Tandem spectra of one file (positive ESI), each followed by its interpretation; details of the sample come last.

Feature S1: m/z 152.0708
152.0704 1000 = C8H10NO2+ precursor / 124.0758 641 = C7H10NO+ / 110.0603 165 = C6H8NO+ / 83.0492 149 = C5H7O+ / 106.0653 36 = C7H8N+ / 134.0600 23
Call: The ion is C8H10NO2+. (p = 1.00). Observed at 85 s.

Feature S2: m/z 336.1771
148.0604 1000 = C5H10NO4+ / 116.0707 268 = C5H10NO2+ / 144.0656 173 = C6H10NO3+ / 102.0553 164 = C4H8NO2+ / 130.0499 143 = C5H8NO3+ / 291.1187 138 = C11H19N2O7+ / 84.0444 46 = C4H6NO+
Call: C13H26N3O7+; most likely C13H22N2O7 as [M+NH4]+. No structure assigned. Likely class: Carboxylic acids and derivatives. (p = 0.96). Observed at 116 s.

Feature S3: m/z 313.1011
313.1008 1000 = C11H18N2NaO7+ precursor / 184.0579 221 = C6H11NNaO4+ / 170.0421 143 = C5H9NNaO4+ / 152.0322 53 = C5H7NNaO3+ / 144.1019 37 = C7H14NO2+ / 84.0808 23 = C5H10N+ / 295.0912 18 = C11H16N2NaO6+ / 124.0372 17 = C4H7NNaO2+ / 91.0543 17 = C7H7+ / 267.0958 17 = C10H16N2NaO5+ / 139.1230 12 = C8H15N2+ / 283.1129 10 / 251.1767 9 / 235.2301 9 / 186.1116 8 / 266.9124 8 / 105.9022 8 / 77.0964 7
Call: C11H18N2NaO7+; most likely C11H18N2O7 as [M+Na]+. No structure assigned. Likely class: Carboxylic acids and derivatives. (p = 0.97). Observed at 122 s.

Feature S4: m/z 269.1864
269.1860 1000 = C14H25N2O3+ precursor / 164.1070 204 = C10H14NO+ / 210.1125 147 = C11H16NO3+ / 110.0603 145 = C6H8NO+ / 98.0603 91 = C5H8NO+ / 239.1265 76 / 166.1226 56 = C10H16NO+ / 137.0708 51 = C7H9N2O+ / 137.0458 47 / 178.1339 33 / 138.1153 28 / 227.9956 19 / 251.1753 18 = C14H23N2O2+ / 60.0809 17 = C3H10N+ / 182.1046 11 / 195.1365 10 / 136.1118 9 = C9H14N+ / 113.9639 9 / 124.0755 9 = C7H10NO+ / 85.0648 7 / 154.0499 7 / 182.1180 7
Call: The ion is C14H25N2O3+. (p = 0.94). Observed at 134 s.

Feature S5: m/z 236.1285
236.1283 1000 = C13H18NO3+ precursor / 177.0545 347 = C10H9O3+ / 192.1381 292 = C12H18NO+ / 133.0648 290 = C9H9O+ / 58.0653 143 = C3H8N+ / 149.0598 127 = C9H9O2+ / 114.0552 76 = C5H8NO2+ / 60.0810 62 = C3H10N+ / 218.1178 28 = C13H16NO2+ / 131.0490 25 = C9H7O+ / 177.0906 17 = C11H13O2+ / 173.0808 17 / 155.0701 15 = C8H11O3+ / 59.0731 13 / 190.0721 13 / 87.0442 12 / 131.0858 12 / 147.0805 11 / 105.0702 11 / 183.0653 11 / 123.0809 10 / 219.0504 10
Call: The ion is C13H18NO3+. (p = 0.99). Observed at 136 s.

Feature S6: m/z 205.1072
99.0444 1000 = C5H7O2+ / 147.0767 983 / 111.0443 640 = C6H7O2+ / 117.0549 567 = C5H9O3+ / 146.0731 431 / 149.0235 425 / 83.0492 417 = C5H7O+ / 125.0598 399 = C7H9O2+ / 127.0754 377 = C7H11O2+ / 85.0285 373 = C4H5O2+ / 163.9402 311 / 87.0443 258 = C4H7O2+ / 109.0651 224 = C7H9O+ / 71.0491 217 = C4H7O+ / 129.0544 213 = C6H9O3+ / 181.9510 188 / 151.0753 181 = C9H11O2+ / 136.0758 152 / 98.0602 150 / 128.9506 132 / 85.0648 125 = C5H9O+ / 187.0967 125 = C9H15O4+
Call: C9H17O5+; most likely C9H16O5 as [M+H]+. No structure assigned. Likely class: Organooxygen compounds. (p = 0.92). Observed at 140 s.
Chance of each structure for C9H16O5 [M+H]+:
- CC(=O)CC1OC(C)C(O)C(O)C1O, p=16%
- none of these, p=84%

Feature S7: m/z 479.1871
138.0547 1000 = C7H8NO2+ / 204.0864 569 = C8H14NO5+ / 168.0652 375 = C8H10NO3+ / 186.0757 354 = C8H12NO4+ / 126.0549 275 = C6H8NO2+ / 144.0654 223 = C6H10NO3+ / 98.0602 53 = C5H8NO+ / 84.0444 47 = C4H6NO+ / 96.0445 32 / 276.1075 24
Call: The ion is C19H31N2O12+. (p = 1.00). Observed at 143 s.

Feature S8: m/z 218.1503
99.1045 1000 / 84.0809 439 = C5H10N+ / 70.0651 425 = C4H8N+ / 126.1151 313 / 87.0918 249 = C4H11N2+ / 156.1131 180 = C7H14N3O+ / 83.0730 151 / 71.0491 150 = C4H7O+ / 218.1500 142 = C9H20N3O3+ precursor / 115.0755 141 = C6H11O2+ / 113.0599 129 = C6H9O2+ / 110.0966 101 = C7H12N+ / 57.0575 98 / 60.0809 90 = C3H10N+ / 125.1073 77 = C7H13N2+ / 96.0810 73 = C6H10N+ / 58.0653 58 = C3H8N+ / 158.1173 57 / 100.0759 54 = C5H10NO+ / 144.1019 53 = C7H14NO2+ / 72.0808 51 = C4H10N+ / 172.1330 45
Call: Best ion formula, uncertain: C9H20N3O3+. (p = 0.55). Observed at 143 s.

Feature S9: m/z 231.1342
128.1069 1000 = C7H14NO+ / 126.0914 402 = C7H12NO+ / 140.1068 145 = C8H14NO+ / 231.1340 91 = C10H19N2O4+ precursor / 155.1304 91 / 70.0651 78 = C4H8N+ / 112.1122 63 = C7H14N+ / 71.0730 62 / 84.0809 59 = C5H10N+ / 97.0889 32 / 127.0992 29 / 142.1226 24
Call: C10H19N2O4+; most likely C10H18N2O4 as [M+H]+. No structure assigned. (p = 0.80). Observed at 144 s.

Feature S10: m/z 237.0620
209.0305 1000 = C7H5N4O4+ / 219.0514 909 = C9H7N4O3+ / 207.0515 291 = C8H7N4O3+ / 181.0354 209 = C6H5N4O3+ / 153.0406 91 = C5H5N4O2+ / 182.0194 69 = C6H4N3O4+ / 207.0704 46 / 120.0808 38 / 189.0404 25 / 120.0194 22
Call: C9H9N4O4+; most likely C9H8N4O4 as [M+H]+. No structure assigned. Likely class: Pteridines and derivatives. (p = 0.97). Observed at 146 s.

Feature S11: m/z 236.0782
206.0673 1000 = C8H8N5O2+ / 177.0545 710 / 236.0774 672 = C9H10N5O3+ precursor / 218.0672 538 = C9H8N5O2+ / 60.0810 236 / 218.1176 206 / 208.0460 177 = C7H6N5O3+ / 133.0648 138 / 180.0514 129 = C6H6N5O2+ / 177.0906 113 / 58.0653 105 / 192.1384 98 / 164.0565 90 = C6H6N5O+ / 121.0887 90 / 147.0806 78 / 131.0854 63 / 159.0798 63 / 149.0600 55 / 178.0724 54 = C7H8N5O+ / 141.0548 54 / 105.0702 47 / 201.0760 46
Call: C9H10N5O3+; most likely C9H9N5O3 as [M+H]+. No structure assigned. Likely class: Pteridines and derivatives. (p = 0.98). Observed at 147 s.

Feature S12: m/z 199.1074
199.1074 1000 = C9H15N2O3+ precursor / 181.0969 555 = C9H13N2O2+ / 71.0603 135 = C3H7N2+ / 95.0605 101 = C5H7N2+ / 96.0683 62 / 83.0492 38 = C5H7O+ / 111.0442 38 = C6H7O2+ / 109.0761 34 = C6H9N2+ / 55.0544 31 = C4H7+ / 125.0026 29 / 97.0650 28 / 135.0916 28 = C8H11N2+ / 137.1070 27 = C8H13N2+ / 100.0759 26 = C5H10NO+ / 111.0806 24 = C7H11O+ / 139.0751 23 = C8H11O2+ / 158.0028 18 / 58.0653 17 / 101.0600 17 / 153.1023 15 / 106.9921 15 / 136.0755 14
Call: Best ion formula, uncertain: C9H15N2O3+. (p = 0.65). Observed at 150 s.

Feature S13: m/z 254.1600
209.1019 1000 = C8H17O6+ / 87.0442 950 = C4H7O2+ / 140.0704 673 / 163.0964 605 = C7H15O4+ / 85.0285 268 = C4H5O2+ / 103.0392 248 = C4H7O3+ / 191.0910 236 = C8H15O5+ / 254.1581 171 = C10H24NO6+ precursor / 161.0807 160 = C7H13O4+ / 70.0652 140 / 89.0598 106 = C4H9O2+ / 131.0702 100 = C6H11O3+ / 112.0870 99 / 59.0492 87 = C3H7O+ / 219.1227 83 = C10H19O5+ / 77.0596 83 = C3H9O2+ / 111.0444 82 = C6H7O2+ / 152.0707 73 = C8H10NO2+ / 103.0758 72 = C5H11O2+ / 236.1280 69 / 112.0757 62 / 139.0627 62
Call: The ion is C10H24NO6+. (p = 0.99). Observed at 151 s.

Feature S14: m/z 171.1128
126.0914 1000 = C7H12NO+ / 143.1179 162 = C7H15N2O+ / 89.0711 156 = C3H9N2O+ / 171.1129 148 = C8H15N2O2+ precursor / 148.0185 103 / 72.0444 85 = C3H6NO+ / 98.0603 61 = C5H8NO+ / 97.0079 52 / 111.0806 51 = C7H11O+ / 130.0079 45 / 93.0701 41 = C7H9+ / 153.0910 38 / 125.0961 38 / 83.0856 31 / 120.0236 28 / 107.0858 23 / 111.0442 23 / 95.0494 21 / 55.0545 20 / 81.0700 20
Call: The ion is C8H15N2O2+. (p = 1.00). Observed at 152 s.
Chance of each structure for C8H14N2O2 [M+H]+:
- Levetiracetam, CCC(C(N)=O)N1CCCC1=O, p=10%
- N-(3-formamidopropyl)but-2-enamide, CC=CC(=O)NCCCNC=O, p=3%
- none of these, p=87%

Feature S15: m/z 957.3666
204.0865 1000 = C8H14NO5+ / 138.0548 862 = C7H8NO2+ / 168.0654 388 = C8H10NO3+ / 186.0759 362 = C8H12NO4+ / 126.0550 283 = C6H8NO2+ / 479.1864 153 / 144.0655 140 = C6H10NO3+ / 276.1079 133 = C11H18NO7+ / 222.0973 130 = C8H16NO6+ / 84.0445 46 = C4H6NO+ / 98.0603 36 / 96.0445 33 / 682.2678 31
Call: The ion is C38H61N4O24+. Likely class: Organooxygen compounds. (p = 0.90). Observed at 156 s.
Chance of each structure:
- CC(=O)NC1C(OC2C(CO)OC(OC3C(CO)OC(OC4C5COC(O5)C(NC(C)=O)C4OC(C)C(=O)O)C(NC(C)=O)C3O)C(NC(C)=O)C2OC(C)C(=O)O)OC(CO)C(O)C1O as [M+H]+, p=27%
- opyranose, CC(=O)NC1C(OC2C(CO)OC(OC3C(CO)OC(OC4C(CO)OC(O)C(NC(C)=O)C4OC(C)C(=O)O)C(NC(C)=O)C3O)C(NC(C)=O)C2OC(C)C(=O)O)OC(CO)C(O)C1O as [M+H-H2O]+, p=11%
- CC(=O)NC1C(O)OC(CO)C(OC2OC(CO)C(OC3OC(CO)C(OC4OC(CO)C(O)C(OC(C)C(=O)O)C4NC(C)=O)C(O)C3NC(C)=O)C(OC(C)C(=O)O)C2NC(C)=O)C1O as [M+H-H2O]+, p=8%
- none of these, p=54%

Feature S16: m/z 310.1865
115.0755 1000 = C6H11O2+ / 292.1187 203 / 97.0651 195 = C6H9O+ / 85.0286 176 = C4H5O2+ / 59.0492 103 = C3H7O+ / 57.0335 100 = C3H5O+ / 113.0597 98 = C6H9O2+ / 84.0810 95 / 139.1231 95 / 252.1081 90 = C9H18NO7+ / 253.1917 90 / 87.0441 89 = C4H7O2+ / 292.1547 87 / 161.0807 77 = C7H13O4+ / 128.1072 64 / 101.0602 63 = C5H9O2+ / 275.0752 62 / 124.0839 61 / 99.0445 58 = C5H7O2+ / 111.0437 54 = C6H7O2+ / 252.1791 54 / 71.0491 53 = C4H7O+
Call: C13H28NO7+; most likely C13H24O7 as [M+NH4]+. No structure assigned. (p = 0.91). Observed at 158 s.
Chance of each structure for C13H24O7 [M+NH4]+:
- COC1CC(OC2C(O)CC(O)OC2C)OC(C)C1O, p=8%
- COC1C(O)C(C)OC(OC2CCC(O)C(C)O2)C1O (in silico), p=6%
- COC1OC(C)C(O)C(OC2CCC(O)C(C)O2)C1O, p=5%
- COC1C(O)OC(C)C(O)C1OC1CCC(O)C(C)O1 (in silico), p=3%
- none of these, p=78%

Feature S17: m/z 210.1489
210.1487 1000 = C12H20NO2+ precursor / 87.0442 132 = C4H7O2+ / 107.0705 122 / 131.0702 78 / 192.1377 66 = C12H18NO+ / 89.0599 45 / 128.1069 38 = C7H14NO+ / 151.0753 32 = C9H11O2+ / 192.1015 29 / 108.0808 28 = C7H10N+ / 150.0908 16 = C9H12NO+ / 164.1432 16 = C11H18N+ / 182.0809 13 / 120.0808 13 = C8H10N+ / 110.0601 12 = C6H8NO+ / 192.0644 12 / 84.0444 11 = C4H6NO+ / 164.1065 11 = C10H14NO+ / 164.0705 11 / 136.0756 11 = C8H10NO+ / 147.1171 9 = C11H15+ / 187.0276 8
Call: The ion is C12H20NO2+. (p = 0.99). Observed at 164 s.

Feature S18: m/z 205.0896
187.0785 1000 = C9H15O2S+ / 205.0889 926 = C9H17O3S+ precursor / 93.0701 503 = C7H9+ / 107.0858 430 = C8H11+ / 83.0492 340 = C5H7O+ / 81.0700 226 = C6H9+ / 139.0575 176 = C8H11S+ / 121.1012 176 = C9H13+ / 95.0857 166 = C7H11+ / 117.0370 166 = C5H9OS+ / 87.0442 157 = C4H7O2+ / 113.0421 144 = C6H9S+ / 157.0681 123 = C8H13OS+ / 119.0856 122 = C9H11+ / 143.0526 120 = C7H11OS+ / 111.0265 118 = C6H7S+ / 79.0543 110 = C6H7+ / 169.0682 109 = C9H13OS+ / 99.0266 104 = C5H7S+ / 109.1014 90 = C8H13+ / 125.0420 85 = C7H9S+ / 62.9900 69 = CH3OS+
Call: The ion is C9H17O3S+. (p = 0.99). Observed at 171 s.

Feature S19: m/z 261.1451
86.0965 1000 = C5H12N+ / 132.1019 832 = C6H14NO2+ / 84.0445 340 = C4H6NO+ / 261.1452 308 = C11H21N2O5+ precursor / 198.1122 177 = C10H16NO3+ / 130.0499 173 = C5H8NO3+ / 244.1180 167 = C11H18NO5+ / 142.0499 35 = C6H8NO3+ / 144.1020 25 / 86.0603 22 = C4H8NO+
Call: gamma-Glutamylleucine, C11H20N2O5, [M+H]+, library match (level 2). SMILES C(=O)(O)C(N)CCC(=O)NC(CC(C)C)C(=O)O Stereochemistry is not determined. Observed at 171 s.

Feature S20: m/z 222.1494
163.0753 1000 = C10H11O2+ / 222.1488 961 = C13H20NO2+ precursor / 58.0653 214 = C3H8N+ / 145.0648 125 = C10H9O+ / 119.0856 89 = C9H11+ / 178.1225 77 = C11H16NO+ / 119.0493 73 = C8H7O+ / 91.0543 44 = C7H7+ / 163.0392 33 / 117.0700 27 / 135.0440 20
Call: The ion is C13H20NO2+. (p = 1.00). Observed at 172 s.

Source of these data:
Study organism: Cyanobacteria
MS platform: Q Exactive
Study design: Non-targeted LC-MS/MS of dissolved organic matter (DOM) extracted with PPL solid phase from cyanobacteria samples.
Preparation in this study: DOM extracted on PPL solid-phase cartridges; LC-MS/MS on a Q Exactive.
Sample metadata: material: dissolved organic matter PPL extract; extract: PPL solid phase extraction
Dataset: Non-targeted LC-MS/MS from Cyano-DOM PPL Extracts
